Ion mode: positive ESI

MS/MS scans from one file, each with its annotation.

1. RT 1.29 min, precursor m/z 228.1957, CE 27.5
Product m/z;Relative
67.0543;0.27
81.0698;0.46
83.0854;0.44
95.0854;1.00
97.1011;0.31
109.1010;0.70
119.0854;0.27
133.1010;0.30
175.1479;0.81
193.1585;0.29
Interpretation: Ion formula C13H26NO2+; adduct and structure open. Class: Fatty Acyls. Estimated probability 1.00.
Peak formulas, by exact mass: 193.1585: C13H21O+ (loss of H2O + NH3); 175.1479: C13H19+ (loss of 2 H2O + NH3); 133.1010: C10H13+ (loss of C3H13NO2); 119.0854: C9H11+; 109.1010: C8H13+; 97.1011: C7H13+; 95.0854: C7H11+; 83.0854: C6H11+; 81.0698: C6H9+; 67.0543: C5H7+

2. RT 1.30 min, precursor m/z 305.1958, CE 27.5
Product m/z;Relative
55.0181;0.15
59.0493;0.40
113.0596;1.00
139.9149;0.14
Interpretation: Ion formula C15H29O6+; adduct and structure open. Estimated probability 0.99.
Candidates for C15H28O6 [M+H]+, with the chance of each: C=CC(=O)OC(C)COC(C)COC(C)COC(C)CO, p=0.13; C=CC(=O)OCC(C)OCC(C)OCC(C)OCC(C)O, p=0.05; none of these, p=0.82
Peak formulas, by exact mass: 113.0596: C6H9O2+; 59.0493: C3H7O+; 55.0181: C3H3O+

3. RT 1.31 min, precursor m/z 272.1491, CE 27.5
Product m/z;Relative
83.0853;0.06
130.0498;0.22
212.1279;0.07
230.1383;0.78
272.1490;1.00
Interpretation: Ion formula C13H22NO5+; adduct and structure open. Estimated probability 0.95.
Peak formulas, by exact mass: 272.1490: precursor; 230.1383: C11H20NO4+ (loss of C2H2O); 212.1279: C11H18NO3+ (loss of C2H4O2); 130.0498: C5H8NO3+; 83.0853: C6H11+

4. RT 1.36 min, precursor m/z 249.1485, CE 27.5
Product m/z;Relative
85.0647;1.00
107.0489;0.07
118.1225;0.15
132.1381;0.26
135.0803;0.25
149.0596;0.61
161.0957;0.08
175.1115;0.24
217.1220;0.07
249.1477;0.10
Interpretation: Ion formula C15H21O3+; adduct and structure open. Estimated probability 1.00.
Candidates for C15H20O3 [M+H]+, with the chance of each: 1-(4-ethoxyphenyl)-2-(1-methoxycyclobutyl)ethanone, CCOc1ccc(C(=O)CC2(OC)CCC2)cc1, p=0.08; 1-(4-ethoxyphenyl)-2-(oxan-2-yl)ethanone, CCOc1ccc(C(=O)CC2CCCCO2)cc1, p=0.05; none of these, p=0.87
Peak formulas, by exact mass: 249.1477: precursor; 217.1220: C14H17O2+ (loss of CH4O); 175.1115: C12H15O+ (loss of C3H6O2); 161.0957: C11H13O+ (loss of C4H8O2); 149.0596: C9H9O2+; 135.0803: C9H11O+; 107.0489: C7H7O+; 85.0647: C5H9O+

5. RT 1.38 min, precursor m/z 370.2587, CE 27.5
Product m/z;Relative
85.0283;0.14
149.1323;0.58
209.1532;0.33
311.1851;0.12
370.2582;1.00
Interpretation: Ion formula C20H36NO5+; adduct and structure open. Estimated probability 0.97.
Peak formulas, by exact mass: 370.2582: precursor; 311.1851: C17H27O5+ (loss of C3H9N); 209.1532: C13H21O2+; 149.1323: C11H17+; 85.0283: C4H5O2+

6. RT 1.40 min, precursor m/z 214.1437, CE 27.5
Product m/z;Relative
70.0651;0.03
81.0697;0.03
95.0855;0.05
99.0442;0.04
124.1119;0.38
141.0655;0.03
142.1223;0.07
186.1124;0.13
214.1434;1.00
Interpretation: Ion formula C11H20NO3+; adduct and structure open. Estimated probability 1.00.
Peak formulas, by exact mass: 214.1434: precursor; 186.1124: C9H16NO3+ (loss of C2H4); 142.1223: C8H16NO+ (loss of C3H4O2); 124.1119: C8H14N+ (loss of C3H6O3); 99.0442: C5H7O2+; 95.0855: C7H11+; 81.0697: C6H9+; 70.0651: C4H8N+

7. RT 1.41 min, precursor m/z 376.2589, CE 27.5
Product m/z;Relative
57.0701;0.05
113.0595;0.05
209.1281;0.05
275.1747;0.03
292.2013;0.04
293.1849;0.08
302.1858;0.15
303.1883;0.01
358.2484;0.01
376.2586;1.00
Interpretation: Ion formula C21H34N3O3+; adduct and structure open. Estimated probability 0.93.
Peak formulas, by exact mass: 376.2586: precursor; 358.2484: C21H32N3O2+ (loss of H2O); 302.1858: C17H24N3O2+ (loss of C4H10O); 293.1849: C16H25N2O3+ (loss of C5H9N); 292.2013: C16H26N3O2+ (loss of C5H8O); 275.1747: C16H23N2O2+; 209.1281: C11H17N2O2+; 113.0595: C6H9O2+; 57.0701: C4H9+

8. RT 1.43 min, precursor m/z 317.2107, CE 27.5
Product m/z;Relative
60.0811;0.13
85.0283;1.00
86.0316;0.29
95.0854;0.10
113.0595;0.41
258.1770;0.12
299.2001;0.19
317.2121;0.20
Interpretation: Ion formula C20H29O3+; adduct and structure open. Estimated probability 0.95.
Peak formulas, by exact mass: 317.2121: precursor; 299.2001: C20H27O2+ (loss of H2O); 113.0595: C6H9O2+; 95.0854: C7H11+; 85.0283: C4H5O2+

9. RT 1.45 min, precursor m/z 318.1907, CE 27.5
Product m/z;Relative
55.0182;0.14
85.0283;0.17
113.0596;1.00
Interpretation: Ion formula C15H28NO6+; adduct and structure open. Estimated probability 0.96.
Peak formulas, by exact mass: 113.0596: C6H9O2+; 85.0283: C4H5O2+; 55.0182: C3H3O+

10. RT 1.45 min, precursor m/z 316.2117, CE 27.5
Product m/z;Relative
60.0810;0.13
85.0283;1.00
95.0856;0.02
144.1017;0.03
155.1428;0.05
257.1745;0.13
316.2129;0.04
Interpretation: Level 3: CAR 9:1;O | C16H29NO5 | [M+H]+.
Peak formulas, by exact mass: 316.2129: precursor; 257.1745: C14H25O4+ (loss of C2H5NO); 155.1428: C10H19O+; 85.0283: C4H5O2+; 60.0810: C3H10N+

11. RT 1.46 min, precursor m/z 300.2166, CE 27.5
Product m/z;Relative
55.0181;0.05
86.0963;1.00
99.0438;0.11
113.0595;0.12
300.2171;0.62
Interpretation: Ion formula C16H30NO4+; adduct and structure open. Estimated probability 0.98.
Candidates for C16H29NO4 [M+H]+, with the chance of each: 6-prop-2-enoyloxyhexyl 3-(diethylamino)propanoate, C=CC(=O)OCCCCCCOC(=O)CCN(CC)CC, p=0.19; none of these, p=0.81
Peak formulas, by exact mass: 300.2171: precursor; 113.0595: C6H9O2+; 99.0438: C5H7O2+; 86.0963: C5H12N+; 55.0181: C3H3O+

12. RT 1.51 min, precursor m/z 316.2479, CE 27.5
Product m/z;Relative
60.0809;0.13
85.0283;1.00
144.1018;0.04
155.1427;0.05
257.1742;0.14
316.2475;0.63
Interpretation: CAR 10:0, C17H33NO4, [M+H]+ (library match). The spectrum gives chain length, not branching or attachment site.
Peak formulas, by exact mass: 316.2475: precursor; 257.1742: C14H25O4+ (loss of C3H9N); 155.1427: C10H19O+; 144.1018: C7H14NO2+; 85.0283: C4H5O2+; 60.0809: C3H10N+
